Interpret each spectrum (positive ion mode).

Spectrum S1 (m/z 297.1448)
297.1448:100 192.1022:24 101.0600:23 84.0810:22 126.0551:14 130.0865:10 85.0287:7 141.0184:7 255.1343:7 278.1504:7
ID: Tentative composition C14H21N2O5+. This ion alone may not settle the call. Estimated probability 0.88. Elutes at 36 s.
Peak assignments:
  m/z 84.0810 C5H10N+
  m/z 85.0287 C4H5O2+
  m/z 101.0600 C5H9O2+
  m/z 126.0551 C6H8NO2+
  m/z 130.0865 C6H12NO2+
  m/z 141.0184 C6H5O4+
  m/z 192.1022 C11H14NO2+
  m/z 255.1343 C12H19N2O4+ loss of C2H2O
  m/z 297.1448 precursor

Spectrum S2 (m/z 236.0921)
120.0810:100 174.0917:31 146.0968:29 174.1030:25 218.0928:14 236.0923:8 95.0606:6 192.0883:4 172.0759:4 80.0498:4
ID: Likely formula C12H13NO4 ([M+H]+, ion C12H14NO4+). Estimated probability 0.93. Elutes at 36 s.
Peak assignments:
  m/z 120.0810 C8H10N+
  m/z 146.0968 C10H12N+ loss of C2H2O4
  m/z 174.0917 C11H12NO+ loss of CH2O3
  m/z 236.0923 precursor
Chance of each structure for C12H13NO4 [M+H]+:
  14% 2-(2-oxopropanoylamino)-3-phenylpropanoic acid, CC(=O)C(=O)NC(Cc1ccccc1)C(=O)O
  5% 2-(ethenoxycarbonylamino)-3-phenylpropanoic acid, C=COC(=O)NC(Cc1ccccc1)C(=O)O
  81% other

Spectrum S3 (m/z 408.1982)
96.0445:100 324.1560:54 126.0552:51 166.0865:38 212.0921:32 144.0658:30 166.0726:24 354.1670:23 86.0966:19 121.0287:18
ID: Likely formula C16H29N3O9 ([M+H]+, ion C16H30N3O9+). Estimated probability 0.94. Elutes at 37 s.
Peak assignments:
  m/z 86.0966 C5H12N+
  m/z 96.0445 C5H6NO+
  m/z 121.0287 C7H5O2+
  m/z 126.0552 C6H8NO2+
  m/z 144.0658 C6H10NO3+
  m/z 166.0865 C9H12NO2+
  m/z 212.0921 C10H14NO4+
  m/z 324.1560 C15H22N3O5+ loss of CH8O4
  m/z 354.1670 C16H24N3O6+ loss of 3 H2O

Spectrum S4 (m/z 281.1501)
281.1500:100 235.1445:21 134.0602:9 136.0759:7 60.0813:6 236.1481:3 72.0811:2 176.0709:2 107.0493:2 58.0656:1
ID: Tentative composition C14H21N2O4+. Estimated probability 0.90. Elutes at 37 s.
Peak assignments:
  m/z 58.0656 C3H8N+
  m/z 60.0813 C3H10N+
  m/z 72.0811 C4H10N+
  m/z 107.0493 C7H7O+
  m/z 134.0602 C8H8NO+
  m/z 136.0759 C8H10NO+
  m/z 176.0709 C10H10NO2+
  m/z 235.1445 C13H19N2O2+ loss of CH2O2
  m/z 281.1500 precursor

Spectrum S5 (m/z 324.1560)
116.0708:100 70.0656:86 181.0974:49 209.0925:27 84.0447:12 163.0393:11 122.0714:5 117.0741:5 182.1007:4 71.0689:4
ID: Composition C15H22N3O5+; not identified further. Estimated probability 0.99. Elutes at 39 s.
Peak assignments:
  m/z 70.0656 C4H8N+
  m/z 84.0447 C4H6NO+
  m/z 116.0708 C5H10NO2+
  m/z 122.0714 C6H8N3+
  m/z 163.0393 C9H7O3+
  m/z 181.0974 C9H13N2O2+
  m/z 209.0925 C10H13N2O3+

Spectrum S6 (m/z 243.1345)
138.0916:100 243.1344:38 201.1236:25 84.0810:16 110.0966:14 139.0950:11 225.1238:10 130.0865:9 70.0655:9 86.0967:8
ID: Composition C11H19N2O4+; not identified further. Estimated probability 1.00. Elutes at 39 s.
Peak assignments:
  m/z 70.0655 C4H8N+
  m/z 84.0810 C5H10N+
  m/z 86.0967 C5H12N+
  m/z 110.0966 C7H12N+
  m/z 130.0865 C6H12NO2+
  m/z 138.0916 C8H12NO+
  m/z 201.1236 C9H17N2O3+ loss of C2H2O
  m/z 225.1238 C11H17N2O3+ loss of H2O
  m/z 243.1344 precursor
Chance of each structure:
  28% Naepl, CC(=O)NC(CCCCNC=CC=O)C(=O)O as [M+H]+
  22% CC(=O)NC(CCCCNC(C)C(=O)O)C(=O)O as [M+H-H2O]+
  50% other

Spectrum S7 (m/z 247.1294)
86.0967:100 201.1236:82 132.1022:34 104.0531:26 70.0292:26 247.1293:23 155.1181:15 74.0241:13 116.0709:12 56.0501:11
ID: Likely formula C10H18N2O5 ([M+H]+, ion C10H19N2O5+). Estimated probability 0.94. Elutes at 40 s.
Peak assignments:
  m/z 56.0501 C3H6N+
  m/z 70.0292 C3H4NO+
  m/z 74.0241 C2H4NO2+
  m/z 86.0967 C5H12N+
  m/z 116.0709 C5H10NO2+
  m/z 132.1022 C6H14NO2+
  m/z 155.1181 C8H15N2O+ loss of C2H4O4
  m/z 201.1236 C9H17N2O3+ loss of CH2O2
  m/z 247.1293 precursor
Chance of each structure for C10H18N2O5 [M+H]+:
  43% beta-Aspartylleucine, CC(C)CC(NC(=O)CC(N)C(=O)O)C(=O)O
  3% Asp-Ile, CCC(C)C(NC(=O)C(N)CC(=O)O)C(=O)O
  54% other

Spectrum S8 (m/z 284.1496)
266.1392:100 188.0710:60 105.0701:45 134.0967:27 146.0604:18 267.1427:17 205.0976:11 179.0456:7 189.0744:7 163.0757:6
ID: Likely formula C14H21NO5 ([M+H]+, ion C14H22NO5+). Estimated probability 0.85. Elutes at 40 s.
Peak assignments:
  m/z 105.0701 C8H9+
  m/z 134.0967 C9H12N+
  m/z 146.0604 C9H8NO+
  m/z 163.0757 C10H11O2+
  m/z 188.0710 C11H10NO2+ loss of C3H12O3
  m/z 266.1392 C14H20NO4+ loss of H2O

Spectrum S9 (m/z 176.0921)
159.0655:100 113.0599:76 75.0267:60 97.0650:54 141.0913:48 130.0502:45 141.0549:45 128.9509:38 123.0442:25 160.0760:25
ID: Composition C7H14NO4+; not identified further. Estimated probability 0.98. Elutes at 41 s.
Peak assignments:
  m/z 97.0650 C6H9O+ loss of CH5NO3
  m/z 113.0599 C6H9O2+ loss of CH5NO2
  m/z 123.0442 C7H7O2+ loss of 2 H2O + NH3
  m/z 130.0502 C5H8NO3+ loss of C2H6O
  m/z 141.0549 C7H9O3+ loss of H2O + NH3
  m/z 159.0655 C7H11O4+ loss of NH3

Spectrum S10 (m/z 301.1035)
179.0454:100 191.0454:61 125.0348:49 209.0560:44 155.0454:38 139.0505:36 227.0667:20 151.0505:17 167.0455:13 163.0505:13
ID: Likely formula C12H16N2O7 ([M+H]+, ion C12H17N2O7+). Estimated probability 0.99. Elutes at 41 s.
Peak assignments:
  m/z 125.0348 C5H5N2O2+
  m/z 139.0505 C6H7N2O2+
  m/z 151.0505 C7H7N2O2+
  m/z 155.0454 C6H7N2O3+
  m/z 163.0505 C8H7N2O2+
  m/z 167.0455 C7H7N2O3+
  m/z 179.0454 C8H7N2O3+
  m/z 191.0454 C9H7N2O3+
  m/z 209.0560 C9H9N2O4+ loss of C3H8O3
  m/z 227.0667 C9H11N2O5+ loss of C3H6O2

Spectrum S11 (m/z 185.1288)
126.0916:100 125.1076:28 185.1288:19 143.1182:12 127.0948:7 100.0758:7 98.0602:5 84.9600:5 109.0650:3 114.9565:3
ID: Composition C9H17N2O2+; not identified further. Estimated probability 0.93. Elutes at 41 s.
Peak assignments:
  m/z 98.0602 C5H8NO+ loss of C4H9NO
  m/z 100.0758 C5H10NO+ loss of C4H7NO
  m/z 125.1076 C7H13N2+ loss of C2H4O2
  m/z 126.0916 C7H12NO+ loss of C2H5NO
  m/z 143.1182 C7H15N2O+ loss of C2H2O
  m/z 185.1288 precursor

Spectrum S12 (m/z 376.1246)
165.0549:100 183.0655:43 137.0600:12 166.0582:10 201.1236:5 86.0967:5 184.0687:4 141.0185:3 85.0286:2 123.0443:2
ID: Likely formula C15H18O10 ([M+NH4]+, ion C15H22NO10+). Estimated probability 0.99. Elutes at 42 s.
Peak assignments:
  m/z 137.0600 C8H9O2+
  m/z 165.0549 C9H9O3+
  m/z 183.0655 C9H11O4+
Chance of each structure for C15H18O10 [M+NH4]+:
  8% O=C(O)CCc1cc(O)cc(OC2OC(C(=O)O)C(O)C(O)C2O)c1
  3% O=C(CCc1cc(O)cc(O)c1)OC1OC(C(=O)O)C(O)C(O)C1O (in silico)
  89% other

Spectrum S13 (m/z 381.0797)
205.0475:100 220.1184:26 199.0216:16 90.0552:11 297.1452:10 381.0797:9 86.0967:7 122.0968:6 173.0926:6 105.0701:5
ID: Likely formula C15H18O10 ([M+Na]+, ion C15H18NaO10+). Likely class: Organooxygen compounds. This ion alone may not settle the call. Estimated probability 0.93. Elutes at 43 s.
Peak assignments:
  m/z 105.0701 C8H9+
  m/z 199.0216 C6H8NaO6+
  m/z 205.0475 C9H10NaO4+
  m/z 381.0797 precursor

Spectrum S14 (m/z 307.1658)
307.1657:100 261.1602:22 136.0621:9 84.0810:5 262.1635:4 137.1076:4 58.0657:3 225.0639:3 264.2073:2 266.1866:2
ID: Composition C16H23N2O4+; not identified further. Estimated probability 0.98. Elutes at 43 s.
Peak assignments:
  m/z 58.0657 C3H8N+
  m/z 84.0810 C5H10N+
  m/z 137.1076 C8H13N2+
  m/z 261.1602 C15H21N2O2+ loss of CH2O2
  m/z 307.1657 precursor

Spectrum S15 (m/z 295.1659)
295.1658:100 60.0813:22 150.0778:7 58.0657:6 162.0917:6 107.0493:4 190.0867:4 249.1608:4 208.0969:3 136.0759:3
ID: Likely formula C15H23N2O4 ([M]+, ion C15H23N2O4+). Estimated probability 0.91. Elutes at 43 s.
Peak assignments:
  m/z 58.0657 C3H8N+
  m/z 60.0813 C3H10N+
  m/z 107.0493 C7H7O+
  m/z 136.0759 C8H10NO+
  m/z 162.0917 C10H12NO+
  m/z 190.0867 C11H12NO2+
  m/z 208.0969 C11H14NO3+ loss of C4H9NO
  m/z 249.1608 C14H21N2O2+ loss of CH2O2
  m/z 295.1658 precursor
Chance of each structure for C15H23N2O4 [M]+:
  22% CC(C(=O)NC(Cc1ccc(O)cc1)C(=O)O)[N+](C)(C)C (in silico)
  78% other

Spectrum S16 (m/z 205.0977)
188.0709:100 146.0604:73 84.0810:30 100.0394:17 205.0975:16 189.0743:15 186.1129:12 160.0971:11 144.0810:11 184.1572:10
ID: Composition C11H13N2O2+; not identified further. Estimated probability 1.00. Elutes at 44 s.
Peak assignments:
  m/z 84.0810 C5H10N+
  m/z 100.0394 C4H6NO2+
  m/z 144.0810 C10H10N+ loss of CH3NO2
  m/z 146.0604 C9H8NO+ loss of C2H5NO
  m/z 188.0709 C11H10NO2+ loss of NH3
  m/z 205.0975 precursor

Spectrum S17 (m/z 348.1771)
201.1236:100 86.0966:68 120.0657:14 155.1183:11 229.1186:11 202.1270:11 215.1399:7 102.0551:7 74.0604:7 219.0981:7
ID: Likely formula C14H25N3O7 ([M+H]+, ion C14H26N3O7+). Estimated probability 0.97. Elutes at 45 s.
Peak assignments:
  m/z 74.0604 C3H8NO+
  m/z 86.0966 C5H12N+
  m/z 102.0551 C4H8NO2+
  m/z 120.0657 C4H10NO3+
  m/z 155.1183 C8H15N2O+
  m/z 201.1236 C9H17N2O3+
  m/z 215.1399 C10H19N2O3+
  m/z 219.0981 C8H15N2O5+
  m/z 229.1186 C10H17N2O4+
Chance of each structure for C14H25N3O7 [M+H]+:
  20% Asp-Leu-Thr, CC(C)CC(NC(=O)C(N)CC(=O)O)C(=O)NC(C(=O)O)C(C)O
  13% Asp-Ile-Thr, CCC(C)C(NC(=O)C(N)CC(=O)O)C(=O)NC(C(=O)O)C(C)O
  67% other

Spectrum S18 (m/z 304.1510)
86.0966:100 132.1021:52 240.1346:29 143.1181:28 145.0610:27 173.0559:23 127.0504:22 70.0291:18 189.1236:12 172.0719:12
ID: Likely formula C12H21N3O6 ([M+H]+, ion C12H22N3O6+). Estimated probability 0.97. Elutes at 47 s.
Peak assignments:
  m/z 70.0291 C3H4NO+
  m/z 86.0966 C5H12N+
  m/z 127.0504 C5H7N2O2+
  m/z 132.1021 C6H14NO2+
  m/z 143.1181 C7H15N2O+
  m/z 145.0610 C5H9N2O3+
  m/z 172.0719 C6H10N3O3+
  m/z 173.0559 C6H9N2O4+
  m/z 189.1236 C8H17N2O3+
  m/z 240.1346 C11H18N3O3+ loss of CH2O2 + H2O
Chance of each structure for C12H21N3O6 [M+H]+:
  16% Asp-Gly-Leu, CC(C)CC(NC(=O)CNC(=O)C(N)CC(=O)O)C(=O)O
  9% Asp-Gly-Ile, CCC(C)C(NC(=O)CNC(=O)C(N)CC(=O)O)C(=O)O
  75% other

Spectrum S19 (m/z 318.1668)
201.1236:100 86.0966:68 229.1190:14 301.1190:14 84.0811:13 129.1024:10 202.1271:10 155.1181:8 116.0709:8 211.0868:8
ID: Likely formula C13H23N3O6 ([M+H]+, ion C13H24N3O6+). Estimated probability 0.96. Elutes at 47 s.
Peak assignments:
  m/z 84.0811 C5H10N+
  m/z 86.0966 C5H12N+
  m/z 116.0709 C5H10NO2+
  m/z 129.1024 C6H13N2O+
  m/z 155.1181 C8H15N2O+
  m/z 201.1236 C9H17N2O3+
  m/z 229.1190 C10H17N2O4+ loss of C3H7NO2
Chance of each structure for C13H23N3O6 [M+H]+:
  16% Asp-Ile-Ala, CCC(C)C(NC(=O)C(N)CC(=O)O)C(=O)NC(C)C(=O)O
  9% Leu-Asp-Ala, CC(C)CC(N)C(=O)NC(CC(=O)O)C(=O)NC(C)C(=O)O
  7% Asp-Leu-Ala, CC(C)CC(NC(=O)C(N)CC(=O)O)C(=O)NC(C)C(=O)O
  4% Ile-Asp-Ala, CCC(C)C(N)C(=O)NC(CC(=O)O)C(=O)NC(C)C(=O)O
  64% other

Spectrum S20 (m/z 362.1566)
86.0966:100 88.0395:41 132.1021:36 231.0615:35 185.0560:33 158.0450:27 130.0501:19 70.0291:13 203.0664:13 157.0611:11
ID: Likely formula C14H23N3O8 ([M+H]+, ion C14H24N3O8+). Estimated probability 0.99. Elutes at 48 s.
Peak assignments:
  m/z 70.0291 C3H4NO+
  m/z 86.0966 C5H12N+
  m/z 88.0395 C3H6NO2+
  m/z 130.0501 C5H8NO3+
  m/z 132.1021 C6H14NO2+
  m/z 157.0611 C6H9N2O3+
  m/z 158.0450 C6H8NO4+
  m/z 185.0560 C7H9N2O4+
  m/z 203.0664 C7H11N2O5+
  m/z 231.0615 C8H11N2O6+
Chance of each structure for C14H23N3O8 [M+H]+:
  10% Asp-Asp-Ile, CCC(C)C(NC(=O)C(CC(=O)O)NC(=O)C(N)CC(=O)O)C(=O)O
  8% Asp-Asp-Leu, CC(C)CC(NC(=O)C(CC(=O)O)NC(=O)C(N)CC(=O)O)C(=O)O
  82% other

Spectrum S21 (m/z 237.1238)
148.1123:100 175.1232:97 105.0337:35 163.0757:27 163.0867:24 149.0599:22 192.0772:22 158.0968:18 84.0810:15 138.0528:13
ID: Likely formula C12H16N2O3 ([M+H]+, ion C12H17N2O3+). Estimated probability 0.82. Elutes at 48 s.
Peak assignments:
  m/z 84.0810 C5H10N+
  m/z 105.0337 C7H5O+
  m/z 148.1123 C10H14N+ loss of C2H3NO3
  m/z 149.0599 C9H9O2+ loss of C3H8N2O
  m/z 158.0968 C11H12N+ loss of CH5NO3
  m/z 163.0757 C10H11O2+ loss of C2H6N2O
  m/z 163.0867 C9H11N2O+ loss of C3H6O2
  m/z 175.1232 C11H15N2+ loss of CH2O3

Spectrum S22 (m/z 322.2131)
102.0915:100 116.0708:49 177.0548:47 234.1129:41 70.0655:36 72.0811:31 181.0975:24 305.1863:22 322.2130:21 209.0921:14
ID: Likely formula C17H27N3O3 ([M+H]+, ion C17H28N3O3+). Estimated probability 0.93. Elutes at 49 s.
Peak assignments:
  m/z 70.0655 C4H8N+
  m/z 72.0811 C4H10N+
  m/z 102.0915 C5H12NO+
  m/z 116.0708 C5H10NO2+
  m/z 177.0548 C10H9O3+
  m/z 181.0975 C9H13N2O2+
  m/z 209.0921 C10H13N2O3+
  m/z 234.1129 C13H16NO3+ loss of C4H12N2
  m/z 305.1863 C17H25N2O3+ loss of NH3
  m/z 322.2130 precursor
Chance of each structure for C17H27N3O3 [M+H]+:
  26% COc1cc(C=CC(=O)NCCCCNCCCN)ccc1O
  5% COc1cc(C=CC(=O)NCCCNCCCCN)ccc1O (in silico)
  69% other

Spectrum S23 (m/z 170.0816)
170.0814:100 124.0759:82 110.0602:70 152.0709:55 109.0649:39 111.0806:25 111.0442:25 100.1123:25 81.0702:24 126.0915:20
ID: Composition C8H12NO3+; not identified further. Estimated probability 0.99. Elutes at 49 s.
Peak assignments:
  m/z 81.0702 C6H9+ loss of C2H3NO3
  m/z 109.0649 C7H9O+ loss of CH3NO2
  m/z 110.0602 C6H8NO+ loss of C2H4O2
  m/z 111.0442 C6H7O2+ loss of C2H5NO
  m/z 111.0806 C7H11O+ loss of CHNO2
  m/z 124.0759 C7H10NO+ loss of CH2O2
  m/z 126.0915 C7H12NO+ loss of CO2
  m/z 152.0709 C8H10NO2+ loss of H2O
  m/z 170.0814 precursor

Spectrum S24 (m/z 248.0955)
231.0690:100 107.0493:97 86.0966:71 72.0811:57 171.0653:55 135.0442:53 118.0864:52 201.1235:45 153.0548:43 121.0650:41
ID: Tentative composition C10H18NO4S+. Estimated probability 0.78. Elutes at 50 s.
Peak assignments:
  m/z 72.0811 C4H10N+
  m/z 86.0966 C5H12N+
  m/z 107.0493 C7H7O+
  m/z 118.0864 C5H12NO2+
  m/z 121.0650 C8H9O+
  m/z 135.0442 C8H7O2+
  m/z 153.0548 C8H9O3+ loss of C2H9NOS
  m/z 171.0653 C8H11O4+ loss of C2H7NS
  m/z 231.0690 C10H15O4S+ loss of NH3

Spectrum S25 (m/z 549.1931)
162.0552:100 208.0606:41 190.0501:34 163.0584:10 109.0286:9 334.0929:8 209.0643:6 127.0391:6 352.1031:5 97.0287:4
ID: Likely formula C22H29NO14 ([M+NH4]+, ion C22H33N2O14+). Estimated probability 0.97. Elutes at 50 s.
Peak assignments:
  m/z 109.0286 C6H5O2+
  m/z 127.0391 C6H7O3+
  m/z 162.0552 C9H8NO2+
  m/z 190.0501 C10H8NO3+
  m/z 208.0606 C10H10NO4+
  m/z 352.1031 C16H18NO8+

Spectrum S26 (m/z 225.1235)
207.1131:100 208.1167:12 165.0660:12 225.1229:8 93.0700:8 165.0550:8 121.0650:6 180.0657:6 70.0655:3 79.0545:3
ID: Composition C11H17N2O3+; not identified further. Estimated probability 1.00. Elutes at 51 s.
Peak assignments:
  m/z 93.0700 C7H9+
  m/z 121.0650 C8H9O+
  m/z 165.0550 C9H9O3+ loss of C2H8N2
  m/z 165.0660 C8H9N2O2+ loss of C3H8O
  m/z 180.0657 C9H10NO3+ loss of C2H7N
  m/z 207.1131 C11H15N2O2+ loss of H2O
  m/z 225.1229 precursor

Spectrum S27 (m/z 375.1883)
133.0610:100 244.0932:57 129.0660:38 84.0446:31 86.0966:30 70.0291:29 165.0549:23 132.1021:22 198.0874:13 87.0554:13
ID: Likely formula C15H26N4O7 ([M+H]+, ion C15H27N4O7+). Estimated probability 0.98. Elutes at 52 s.
Peak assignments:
  m/z 70.0291 C3H4NO+
  m/z 84.0446 C4H6NO+
  m/z 86.0966 C5H12N+
  m/z 87.0554 C3H7N2O+
  m/z 129.0660 C5H9N2O2+
  m/z 132.1021 C6H14NO2+
  m/z 133.0610 C4H9N2O3+
  m/z 165.0549 C9H9O3+
  m/z 198.0874 C8H12N3O3+
  m/z 244.0932 C9H14N3O5+

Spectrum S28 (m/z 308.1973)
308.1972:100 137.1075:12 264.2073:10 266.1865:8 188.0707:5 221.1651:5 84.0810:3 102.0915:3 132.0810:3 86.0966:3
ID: Likely formula C16H25N3O3 ([M+H]+, ion C16H26N3O3+). Estimated probability 0.72. Elutes at 53 s.
Peak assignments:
  m/z 84.0810 C5H10N+
  m/z 86.0966 C5H12N+
  m/z 102.0915 C5H12NO+
  m/z 132.0810 C9H10N+
  m/z 137.1075 C8H13N2+
  m/z 221.1651 C13H21N2O+ loss of C3H5NO2
  m/z 264.2073 C15H26N3O+ loss of CO2
  m/z 266.1865 C14H24N3O2+ loss of C2H2O
  m/z 308.1972 precursor

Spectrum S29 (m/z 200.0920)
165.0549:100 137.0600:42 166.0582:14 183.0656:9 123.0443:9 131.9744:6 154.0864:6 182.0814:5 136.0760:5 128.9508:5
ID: Composition C9H14NO4+; not identified further. Estimated probability 0.95. Elutes at 53 s.
Peak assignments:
  m/z 123.0443 C7H7O2+ loss of C2H7NO2
  m/z 136.0760 C8H10NO+ loss of CH2O2 + H2O
  m/z 137.0600 C8H9O2+ loss of CH5NO2
  m/z 154.0864 C8H12NO2+ loss of CH2O2
  m/z 165.0549 C9H9O3+ loss of H2O + NH3
  m/z 182.0814 C9H12NO3+ loss of H2O
  m/z 183.0656 C9H11O4+ loss of NH3

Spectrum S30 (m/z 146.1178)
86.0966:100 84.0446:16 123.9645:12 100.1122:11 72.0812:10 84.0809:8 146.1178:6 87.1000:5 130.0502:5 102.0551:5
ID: Composition C7H16NO2+; not identified further. Estimated probability 1.00. Elutes at 54 s.
Peak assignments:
  m/z 72.0812 C4H10N+ loss of C3H6O2
  m/z 84.0446 C4H6NO+ loss of C3H10O
  m/z 84.0809 C5H10N+ loss of C2H6O2
  m/z 86.0966 C5H12N+ loss of C2H4O2
  m/z 100.1122 C6H14N+ loss of CH2O2
  m/z 102.0551 C4H8NO2+ loss of C3H8
  m/z 146.1178 precursor

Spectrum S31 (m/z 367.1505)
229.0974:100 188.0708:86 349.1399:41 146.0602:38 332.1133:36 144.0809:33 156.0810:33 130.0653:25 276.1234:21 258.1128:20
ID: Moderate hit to 1-beta-D-Glucopyranosyl-L-tryptophan, NC(Cc1cn(C2OC(CO)C(O)C(O)C2O)c2ccccc12)C(=O)O; C17H22N2O7 as [M+H]+. The formula is firmer than the structure. Elutes at 55 s.
Peak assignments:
  m/z 130.0653 C9H8N+
  m/z 144.0809 C10H10N+
  m/z 146.0602 C9H8NO+
  m/z 156.0810 C11H10N+
  m/z 188.0708 C11H10NO2+
  m/z 229.0974 C13H13N2O2+
  m/z 258.1128 C15H16NO3+
  m/z 276.1234 C15H18NO4+ loss of C2H5NO3
  m/z 332.1133 C17H18NO6+ loss of H2O + NH3

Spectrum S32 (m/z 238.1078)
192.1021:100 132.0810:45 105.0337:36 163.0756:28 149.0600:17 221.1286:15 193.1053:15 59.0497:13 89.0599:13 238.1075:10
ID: Likely formula C12H15NO4 ([M+H]+, ion C12H16NO4+). Likely class: Carboxylic acids and derivatives. Estimated probability 0.97. Elutes at 56 s.
Peak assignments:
  m/z 59.0497 C3H7O+
  m/z 89.0599 C4H9O2+
  m/z 105.0337 C7H5O+
  m/z 132.0810 C9H10N+
  m/z 149.0600 C9H9O2+ loss of C3H7NO2
  m/z 163.0756 C10H11O2+ loss of C2H5NO2
  m/z 192.1021 C11H14NO2+ loss of CH2O2
  m/z 238.1075 precursor

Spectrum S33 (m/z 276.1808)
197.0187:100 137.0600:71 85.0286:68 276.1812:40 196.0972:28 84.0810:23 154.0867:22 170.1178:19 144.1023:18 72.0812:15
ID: acylcarnitine; CAR 6:0;O; C13H25NO5; [M+H]+. Elutes at 57 s.
Peak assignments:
  m/z 72.0812 C4H10N+
  m/z 84.0810 C5H10N+
  m/z 85.0286 C4H5O2+
  m/z 137.0600 C8H9O2+
  m/z 144.1023 C7H14NO2+
  m/z 170.1178 C9H16NO2+
  m/z 196.0972 C10H14NO3+ loss of C3H12O2
  m/z 276.1812 precursor

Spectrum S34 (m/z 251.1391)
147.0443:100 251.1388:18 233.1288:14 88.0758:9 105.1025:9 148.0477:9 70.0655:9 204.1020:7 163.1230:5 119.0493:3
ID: Likely formula C13H18N2O3 ([M+H]+, ion C13H19N2O3+). Likely class: Cinnamic acids and derivatives. Estimated probability 0.98. Elutes at 59 s.
Peak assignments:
  m/z 70.0655 C4H8N+
  m/z 88.0758 C4H10NO+
  m/z 105.1025 C4H13N2O+
  m/z 147.0443 C9H7O2+
  m/z 163.1230 C10H15N2+ loss of C3H4O3
  m/z 204.1020 C12H14NO2+ loss of CH5NO
  m/z 233.1288 C13H17N2O2+ loss of H2O
  m/z 251.1388 precursor
Chance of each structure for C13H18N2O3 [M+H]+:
  33% 1-Coumaroyl-2-hydroxyputrescine, NCCC(O)CNC(=O)C=Cc1ccc(O)cc1
  67% other

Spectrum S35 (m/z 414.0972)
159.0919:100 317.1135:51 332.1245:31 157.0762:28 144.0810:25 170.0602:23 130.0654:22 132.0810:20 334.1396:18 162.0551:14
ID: Likely formula C16H19N3O8S ([M+H]+, ion C16H20N3O8S+). Estimated probability 0.95. Elutes at 59 s.
Peak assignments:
  m/z 130.0654 C9H8N+
  m/z 132.0810 C9H10N+
  m/z 144.0810 C10H10N+
  m/z 157.0762 C10H9N2+
  m/z 159.0919 C10H11N2+
  m/z 162.0551 C9H8NO2+
  m/z 317.1135 C16H17N2O5+ loss of H3NO3S
  m/z 332.1245 C16H18N3O5+ loss of H2O3S
  m/z 334.1396 C16H20N3O5+ loss of SO3
Chance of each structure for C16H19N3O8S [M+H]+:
  7% O=C(O)CCC(NC(=O)C(Cc1c[nH]c2ccccc12)NS(=O)(=O)O)C(=O)O (in silico)
  4% NC(Cc1c[nH]c2ccccc12)C(=O)NC(CCC(=O)OS(=O)(=O)O)C(=O)O (in silico)
  3% NC(Cc1cn(S(=O)(=O)O)c2ccccc12)C(=O)NC(CCC(=O)O)C(=O)O (in silico)
  86% other

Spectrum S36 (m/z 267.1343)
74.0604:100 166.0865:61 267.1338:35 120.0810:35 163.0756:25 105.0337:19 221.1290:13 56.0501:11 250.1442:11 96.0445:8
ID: Tentative: H-Thr-Phe-OH (C13H18N2O4, [M+H]+), CC(O)C(N)C(=O)NC(Cc1ccccc1)C(=O)O, or a close isomer. Elutes at 61 s.
Peak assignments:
  m/z 56.0501 C3H6N+
  m/z 74.0604 C3H8NO+
  m/z 120.0810 C8H10N+
  m/z 166.0865 C9H12NO2+
  m/z 221.1290 C12H17N2O2+ loss of CH2O2
  m/z 267.1338 precursor

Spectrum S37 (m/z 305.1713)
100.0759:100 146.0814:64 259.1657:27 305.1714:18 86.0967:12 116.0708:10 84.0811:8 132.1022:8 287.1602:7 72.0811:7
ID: Likely formula C13H24N2O6 ([M+H]+, ion C13H25N2O6+). Estimated probability 0.98. Elutes at 61 s.
Peak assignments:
  m/z 72.0811 C4H10N+
  m/z 84.0811 C5H10N+
  m/z 86.0967 C5H12N+
  m/z 100.0759 C5H10NO+
  m/z 116.0708 C5H10NO2+
  m/z 132.1022 C6H14NO2+
  m/z 146.0814 C6H12NO3+
  m/z 259.1657 C12H23N2O4+ loss of CH2O2
  m/z 287.1602 C13H23N2O5+ loss of H2O
  m/z 305.1714 precursor
Chance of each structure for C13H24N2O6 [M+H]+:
  5% CCC(C)C(NC(=O)C(NC(C)C(=O)O)C(C)O)C(=O)O (in silico)
  5% CCC(C)C(NC(=O)C(C)NC(C(=O)O)C(C)O)C(=O)O (in silico)
  90% other

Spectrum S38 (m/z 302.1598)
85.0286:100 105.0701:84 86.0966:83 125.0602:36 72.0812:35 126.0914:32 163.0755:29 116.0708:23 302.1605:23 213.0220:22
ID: Lipid: CAR 7:2;O2 (C14H23NO6, [M+H]+). Elutes at 62 s.
Peak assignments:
  m/z 72.0812 C4H10N+
  m/z 85.0286 C4H5O2+
  m/z 86.0966 C5H12N+
  m/z 105.0701 C8H9+
  m/z 116.0708 C5H10NO2+
  m/z 125.0602 C7H9O2+
  m/z 126.0914 C7H12NO+
  m/z 163.0755 C10H11O2+
  m/z 302.1605 precursor

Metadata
Organism: Mus musculus
Mass spectrometer: Q Exactive
Study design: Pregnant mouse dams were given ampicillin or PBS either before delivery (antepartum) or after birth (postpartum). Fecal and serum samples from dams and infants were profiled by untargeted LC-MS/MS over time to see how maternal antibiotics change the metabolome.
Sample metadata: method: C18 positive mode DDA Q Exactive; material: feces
Project: Maternal Infant Mouse Antibiotics
Keywords: antibiotics, milk
Repository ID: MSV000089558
